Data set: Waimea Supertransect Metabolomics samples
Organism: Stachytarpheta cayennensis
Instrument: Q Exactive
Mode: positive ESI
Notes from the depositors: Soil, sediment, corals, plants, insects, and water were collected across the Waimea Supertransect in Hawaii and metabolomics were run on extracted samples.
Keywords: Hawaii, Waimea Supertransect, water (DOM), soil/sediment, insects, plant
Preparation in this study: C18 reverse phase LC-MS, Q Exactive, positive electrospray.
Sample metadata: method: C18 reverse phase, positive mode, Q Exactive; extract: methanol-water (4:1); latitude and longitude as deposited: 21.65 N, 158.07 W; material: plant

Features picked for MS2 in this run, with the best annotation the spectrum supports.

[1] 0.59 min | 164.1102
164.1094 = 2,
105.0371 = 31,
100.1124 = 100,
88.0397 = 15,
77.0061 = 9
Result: C7H18NOS+; most likely C7H17NOS as [M+H]+. No structure assigned.
Structure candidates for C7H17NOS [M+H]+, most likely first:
  3-methylsulfinyl-N-propylpropan-1-amine, CCCNCCCS(C)=O (0.22)
  3-methylsulfinyl-N-propan-2-ylpropan-1-amine, CC(C)NCCCS(C)=O (0.07)
  other (0.71)
Fragment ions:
  164.1094 C7H18NOS+ precursor
  105.0371 C4H9OS+
  100.1124 C6H14N+
  77.0061 C2H5OS+

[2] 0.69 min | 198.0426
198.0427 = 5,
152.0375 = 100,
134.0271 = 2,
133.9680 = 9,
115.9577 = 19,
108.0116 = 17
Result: C5H12NO5S+; most likely C5H11NO5S as [M+H]+. No structure assigned.
Structure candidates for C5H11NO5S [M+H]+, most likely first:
  Tauropine, CC(NCCS(=O)(=O)O)C(=O)O (0.20)
  other (0.80)
Fragment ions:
  198.0427 C5H12NO5S+ precursor
  152.0375 C4H10NO3S+
  108.0116 C2H6NO2S+

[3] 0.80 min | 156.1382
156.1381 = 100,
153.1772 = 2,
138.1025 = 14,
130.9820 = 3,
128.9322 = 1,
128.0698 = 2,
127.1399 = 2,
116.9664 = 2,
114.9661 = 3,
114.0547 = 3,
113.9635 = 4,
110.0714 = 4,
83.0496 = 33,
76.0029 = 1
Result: Ion formula C9H18NO+; adduct and structure open.
Fragment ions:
  156.1381 C9H18NO+ precursor
  83.0496 C5H7O+

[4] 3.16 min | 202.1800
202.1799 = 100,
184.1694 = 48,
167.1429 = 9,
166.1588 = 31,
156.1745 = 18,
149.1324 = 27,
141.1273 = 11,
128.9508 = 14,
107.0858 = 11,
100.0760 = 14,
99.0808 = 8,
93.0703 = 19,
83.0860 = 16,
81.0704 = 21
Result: C11H24NO2+; most likely C11H23NO2 as [M+H]+. No structure assigned.
Fragment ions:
  202.1799 C11H24NO2+ precursor
  184.1694 C11H22NO+
  167.1429 C11H19O+
  166.1588 C11H20N+
  156.1745 C10H22N+
  149.1324 C11H17+
  141.1273 C9H17O+
  107.0858 C8H11+
  100.0760 C5H10NO+
  99.0808 C6H11O+
  93.0703 C7H9+
  83.0860 C6H11+
  81.0704 C6H9+

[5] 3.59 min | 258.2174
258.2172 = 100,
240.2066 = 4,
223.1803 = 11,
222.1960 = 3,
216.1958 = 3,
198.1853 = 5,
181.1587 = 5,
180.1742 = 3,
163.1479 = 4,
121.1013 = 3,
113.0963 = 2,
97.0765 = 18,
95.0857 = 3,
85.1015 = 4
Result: Ion formula probably C13H28N3O2+.
Structure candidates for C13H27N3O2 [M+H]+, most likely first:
  12-(diaminomethylideneamino)dodecanoic acid, NC(N)=NCCCCCCCCCCCC(=O)O (0.29)
  CCC1CCC(O)(CNC(CC)C(N)=NO)CC1 (0.04)
  other (0.67)
Fragment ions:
  258.2172 C13H28N3O2+ precursor
  240.2066 C13H26N3O+
  223.1803 C13H23N2O+
  222.1960 C13H24N3+
  216.1958 C12H26NO2+
  198.1853 C12H24NO+
  181.1587 C12H21O+
  180.1742 C12H22N+
  163.1479 C12H19+
  121.1013 C9H13+
  113.0963 C7H13O+
  97.0765 C5H9N2+
  95.0857 C7H11+
  85.1015 C6H13+

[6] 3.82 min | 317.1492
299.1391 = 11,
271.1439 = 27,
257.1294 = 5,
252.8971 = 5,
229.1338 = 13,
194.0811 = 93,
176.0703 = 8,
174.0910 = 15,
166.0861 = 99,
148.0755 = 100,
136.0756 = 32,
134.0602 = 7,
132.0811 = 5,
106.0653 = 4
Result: C17H21N2O4+; most likely C17H20N2O4 as [M+H]+. No structure assigned.
Structure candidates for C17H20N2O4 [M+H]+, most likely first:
  Cc1c(C=O)[nH]c(Cc2[nH]c(C=O)c(C)c2CCC(=O)O)c1C (in silico) (0.13)
  Cc1c(C=O)[nH]c(Cc2[nH]c(C=O)c(CCC(=O)O)c2C)c1C (in silico) (0.03)
  other (0.84)
Fragment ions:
  299.1391 C17H19N2O3+
  271.1439 C16H19N2O2+
  257.1294 C15H17N2O2+
  229.1338 C14H17N2O+
  194.0811 C10H12NO3+
  176.0703 C10H10NO2+
  174.0910 C11H12NO+
  166.0861 C9H12NO2+
  148.0755 C9H10NO+
  136.0756 C8H10NO+
  134.0602 C8H8NO+
  132.0811 C9H10N+
  106.0653 C7H8N+

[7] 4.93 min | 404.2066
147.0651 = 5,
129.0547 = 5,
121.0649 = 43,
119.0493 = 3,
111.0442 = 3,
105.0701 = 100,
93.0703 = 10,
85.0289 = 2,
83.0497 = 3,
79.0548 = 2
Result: Ion formula C22H30NO6+; adduct and structure open.
Fragment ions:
  147.0651 C6H11O4+
  129.0547 C6H9O3+
  121.0649 C8H9O+
  105.0701 C8H9+
  93.0703 C7H9+

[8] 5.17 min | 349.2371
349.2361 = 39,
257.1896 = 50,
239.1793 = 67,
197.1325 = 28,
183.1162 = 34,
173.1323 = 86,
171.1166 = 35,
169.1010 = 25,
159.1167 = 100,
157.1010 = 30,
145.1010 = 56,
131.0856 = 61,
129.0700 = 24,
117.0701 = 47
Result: Ion formula C21H33O4+; adduct and structure open.
Fragment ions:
  349.2361 C21H33O4+ precursor
  257.1896 C18H25O+
  239.1793 C18H23+
  183.1162 C14H15+
  173.1323 C13H17+
  171.1166 C13H15+
  169.1010 C13H13+
  159.1167 C12H15+
  157.1010 C12H13+
  145.1010 C11H13+
  131.0856 C10H11+
  129.0700 C10H9+
  117.0701 C9H9+

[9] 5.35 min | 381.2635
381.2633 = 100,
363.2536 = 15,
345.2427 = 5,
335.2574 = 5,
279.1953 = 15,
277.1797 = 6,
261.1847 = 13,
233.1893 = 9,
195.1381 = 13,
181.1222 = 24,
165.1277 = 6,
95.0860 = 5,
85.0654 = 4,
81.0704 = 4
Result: Ion formula C22H37O5+; adduct and structure open.
Fragment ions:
  381.2633 C22H37O5+ precursor
  363.2536 C22H35O4+
  345.2427 C22H33O3+
  335.2574 C21H35O3+
  279.1953 C17H27O3+
  277.1797 C17H25O3+
  261.1847 C17H25O2+
  195.1381 C12H19O2+
  181.1222 C11H17O2+
  165.1277 C11H17O+
  95.0860 C7H11+
  85.0654 C5H9O+
  81.0704 C6H9+

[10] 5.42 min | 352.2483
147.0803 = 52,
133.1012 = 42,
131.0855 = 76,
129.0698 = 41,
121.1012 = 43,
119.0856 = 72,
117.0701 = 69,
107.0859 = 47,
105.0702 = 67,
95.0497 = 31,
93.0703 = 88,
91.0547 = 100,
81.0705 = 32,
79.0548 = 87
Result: C20H34NO4+; most likely C20H30O4 as [M+NH4]+. No structure assigned.
Fragment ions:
  147.0803 C10H11O+
  133.1012 C10H13+
  131.0855 C10H11+
  129.0698 C10H9+
  121.1012 C9H13+
  119.0856 C9H11+
  117.0701 C9H9+
  107.0859 C8H11+
  105.0702 C8H9+
  95.0497 C6H7O+
  93.0703 C7H9+
  91.0547 C7H7+
  81.0705 C6H9+
  79.0548 C6H7+

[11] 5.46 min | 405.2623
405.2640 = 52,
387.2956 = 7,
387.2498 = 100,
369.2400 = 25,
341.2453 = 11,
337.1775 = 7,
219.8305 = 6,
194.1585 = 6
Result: C22H38NaO5+; most likely C22H38O5 as [M+Na]+. No structure assigned. Class: Fatty Acyls.
Structure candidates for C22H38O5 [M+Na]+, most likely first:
  CCCCCCC=CC1C(CC=CCCC(O)(O)C(=O)O)CCC1COC (0.07)
  15(R)-15-methyl Prostaglandin F2-alpha methyl ester, CCCCCC(C)(O)C=CC1C(O)CC(O)C1CC=CCCCC(=O)OC (0.04)
  CCCC(C)(C)CCC=CC1CCC(=O)C1CCCCCC(O)(O)C(=O)O (0.04)
  16,16-dimethyl Prostaglandin E1, CCCCC(C)(C)C(O)C=CC1C(O)CC(=O)C1CCCCCCC(=O)O (0.03)
  other (0.82)
Fragment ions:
  405.2640 C22H38NaO5+ precursor
  387.2498 C22H36NaO4+
  341.2453 C21H34NaO2+

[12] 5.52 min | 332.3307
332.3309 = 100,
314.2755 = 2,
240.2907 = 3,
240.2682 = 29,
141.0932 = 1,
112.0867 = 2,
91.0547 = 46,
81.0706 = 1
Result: Ion formula C23H42N+; adduct and structure open.
Fragment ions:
  332.3309 C23H42N+ precursor
  240.2682 C16H34N+
  91.0547 C7H7+

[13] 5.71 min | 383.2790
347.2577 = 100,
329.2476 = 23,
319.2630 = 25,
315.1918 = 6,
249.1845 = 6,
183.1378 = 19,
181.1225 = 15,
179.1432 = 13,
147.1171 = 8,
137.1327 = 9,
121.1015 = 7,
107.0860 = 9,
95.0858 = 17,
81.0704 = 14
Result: Ion formula C22H39O5+; adduct and structure open.
Fragment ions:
  347.2577 C22H35O3+
  329.2476 C22H33O2+
  319.2630 C21H35O2+
  249.1845 C16H25O2+
  183.1378 C11H19O2+
  181.1225 C11H17O2+
  179.1432 C12H19O+
  147.1171 C11H15+
  137.1327 C10H17+
  121.1015 C9H13+
  107.0860 C8H11+
  95.0858 C7H11+
  81.0704 C6H9+

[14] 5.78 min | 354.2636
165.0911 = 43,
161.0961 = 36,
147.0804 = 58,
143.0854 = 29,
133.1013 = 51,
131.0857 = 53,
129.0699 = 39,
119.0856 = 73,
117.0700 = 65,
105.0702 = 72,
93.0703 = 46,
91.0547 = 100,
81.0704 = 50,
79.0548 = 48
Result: Ion formula C20H36NO4+; adduct and structure open.
Fragment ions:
  165.0911 C10H13O2+
  161.0961 C11H13O+
  147.0804 C10H11O+
  143.0854 C11H11+
  133.1013 C10H13+
  131.0857 C10H11+
  129.0699 C10H9+
  119.0856 C9H11+
  117.0700 C9H9+
  105.0702 C8H9+
  93.0703 C7H9+
  91.0547 C7H7+
  81.0704 C6H9+
  79.0548 C6H7+

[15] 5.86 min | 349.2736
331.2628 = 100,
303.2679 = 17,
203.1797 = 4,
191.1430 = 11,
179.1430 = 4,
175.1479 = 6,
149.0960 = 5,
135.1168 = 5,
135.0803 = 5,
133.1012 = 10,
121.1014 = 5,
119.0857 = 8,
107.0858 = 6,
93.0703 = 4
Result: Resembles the [M+H-H2O]+ spectrum of FA 18:3 (m/z 261.2213); the precursor differs by +C4H8O2. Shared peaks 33, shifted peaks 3. Ion formula C22H37O3+. The scaffold is a hypothesis.
Fragment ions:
  331.2628 C22H35O2+
  203.1797 C15H23+
  175.1479 C13H19+
  149.0960 C10H13O+
  135.1168 C10H15+
  135.0803 C9H11O+
  133.1012 C10H13+
  121.1014 C9H13+
  119.0857 C9H11+
  107.0858 C8H11+
  93.0703 C7H9+

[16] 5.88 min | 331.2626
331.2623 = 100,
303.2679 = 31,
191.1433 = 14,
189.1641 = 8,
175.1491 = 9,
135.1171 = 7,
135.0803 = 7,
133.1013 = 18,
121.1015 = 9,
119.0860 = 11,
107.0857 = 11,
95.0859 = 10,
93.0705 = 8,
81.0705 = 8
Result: Ion formula C22H35O2+; adduct and structure open.
Fragment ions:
  331.2623 C22H35O2+ precursor
  303.2679 C21H35O+
  191.1433 C13H19O+
  189.1641 C14H21+
  175.1491 C13H19+
  135.1171 C10H15+
  135.0803 C9H11O+
  133.1013 C10H13+
  121.1015 C9H13+
  119.0860 C9H11+
  107.0857 C8H11+
  95.0859 C7H11+
  93.0705 C7H9+
  81.0705 C6H9+

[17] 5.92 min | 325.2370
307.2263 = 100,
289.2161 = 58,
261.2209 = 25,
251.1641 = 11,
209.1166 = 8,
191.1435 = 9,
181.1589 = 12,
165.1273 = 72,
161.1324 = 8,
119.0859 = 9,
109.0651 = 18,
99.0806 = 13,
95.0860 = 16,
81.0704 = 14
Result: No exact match. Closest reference: FA 18:2;O ([M+H]+ 297.2424), shifted by +27.9949 (+CO). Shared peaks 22, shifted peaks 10. Ion C19H33O4+, neutral C19H32O4. Treat the relationship as a lead only.
Fragment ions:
  307.2263 C19H31O3+
  289.2161 C19H29O2+
  261.2209 C18H29O+
  251.1641 C15H23O3+
  191.1435 C13H19O+
  181.1589 C12H21O+
  165.1273 C11H17O+
  161.1324 C12H17+
  119.0859 C9H11+
  109.0651 C7H9O+
  99.0806 C6H11O+
  95.0860 C7H11+
  81.0704 C6H9+

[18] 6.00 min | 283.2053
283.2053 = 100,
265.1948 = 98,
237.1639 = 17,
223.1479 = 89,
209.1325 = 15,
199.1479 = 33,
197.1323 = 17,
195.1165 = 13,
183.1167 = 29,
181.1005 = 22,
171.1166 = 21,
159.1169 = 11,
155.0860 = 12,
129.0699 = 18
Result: Ion formula C20H27O+; adduct and structure open.
Fragment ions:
  283.2053 C20H27O+ precursor
  265.1948 C20H25+
  237.1639 C18H21+
  223.1479 C17H19+
  209.1325 C16H17+
  199.1479 C15H19+
  197.1323 C15H17+
  195.1165 C15H15+
  183.1167 C14H15+
  181.1005 C14H13+
  171.1166 C13H15+
  159.1169 C12H15+
  155.0860 C12H11+
  129.0699 C10H9+

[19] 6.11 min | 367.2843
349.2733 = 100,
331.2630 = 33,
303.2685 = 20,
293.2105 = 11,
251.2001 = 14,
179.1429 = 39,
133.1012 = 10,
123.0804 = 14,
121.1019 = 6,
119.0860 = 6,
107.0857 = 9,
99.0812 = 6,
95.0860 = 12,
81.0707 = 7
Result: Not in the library, but it fragments like FA 18:2;O offset by +70.0419 = +C4H6O. (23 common, 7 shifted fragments) Likely C22H38O4, observed as [M+H]+. The formula is firmer than the structure.
Fragment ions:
  349.2733 C22H37O3+
  331.2630 C22H35O2+
  303.2685 C21H35O+
  293.2105 C18H29O3+
  251.2001 C16H27O2+
  179.1429 C12H19O+
  133.1012 C10H13+
  121.1019 C9H13+
  119.0860 C9H11+
  107.0857 C8H11+
  99.0812 C6H11O+
  95.0860 C7H11+
  81.0707 C6H9+

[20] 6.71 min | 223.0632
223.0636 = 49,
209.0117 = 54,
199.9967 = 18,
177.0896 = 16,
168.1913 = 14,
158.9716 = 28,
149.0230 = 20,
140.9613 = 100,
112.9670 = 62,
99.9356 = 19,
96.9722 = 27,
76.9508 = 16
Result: No annotation.

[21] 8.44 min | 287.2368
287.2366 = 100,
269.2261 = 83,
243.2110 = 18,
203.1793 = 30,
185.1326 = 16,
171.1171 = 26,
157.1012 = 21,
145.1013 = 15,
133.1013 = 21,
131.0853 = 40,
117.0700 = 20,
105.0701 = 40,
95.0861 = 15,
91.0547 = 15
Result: Ion formula C20H31O+; adduct and structure open.
Fragment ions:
  287.2366 C20H31O+ precursor
  269.2261 C20H29+
  243.2110 C18H27+
  203.1793 C15H23+
  185.1326 C14H17+
  171.1171 C13H15+
  157.1012 C12H13+
  145.1013 C11H13+
  133.1013 C10H13+
  131.0853 C10H11+
  117.0700 C9H9+
  105.0701 C8H9+
  95.0861 C7H11+
  91.0547 C7H7+
